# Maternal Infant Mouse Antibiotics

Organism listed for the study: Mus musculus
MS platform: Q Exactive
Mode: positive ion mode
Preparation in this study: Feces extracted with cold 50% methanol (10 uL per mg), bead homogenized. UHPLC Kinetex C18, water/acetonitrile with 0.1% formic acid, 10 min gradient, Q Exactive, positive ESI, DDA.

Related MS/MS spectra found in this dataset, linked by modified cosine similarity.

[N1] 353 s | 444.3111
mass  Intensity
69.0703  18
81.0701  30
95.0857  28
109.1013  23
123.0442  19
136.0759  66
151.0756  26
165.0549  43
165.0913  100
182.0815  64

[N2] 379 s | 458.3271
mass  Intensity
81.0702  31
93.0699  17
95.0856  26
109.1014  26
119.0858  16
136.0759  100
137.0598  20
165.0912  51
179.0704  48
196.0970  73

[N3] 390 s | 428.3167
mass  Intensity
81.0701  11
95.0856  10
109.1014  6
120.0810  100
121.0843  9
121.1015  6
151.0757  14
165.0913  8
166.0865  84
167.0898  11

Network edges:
N2 vs N1: delta m/z 14.0160, +CH2
N1 vs N3: delta m/z 15.9944, +O

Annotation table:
N1: Likely formula C27H41NO4 ([M+H]+, ion C27H42NO4+). Likely class: Carboxylic acids and derivatives.
N2: Level 3: related to FA 18:2 amide of tyrosine, with +CH2 (+14.0157 Da). Likely C28H43NO4, observed as [M+H]+. The scaffold is a hypothesis.
N3: Likely formula C27H41NO3 ([M+H]+, ion C27H42NO3+). Likely class: Carboxylic acids and derivatives.
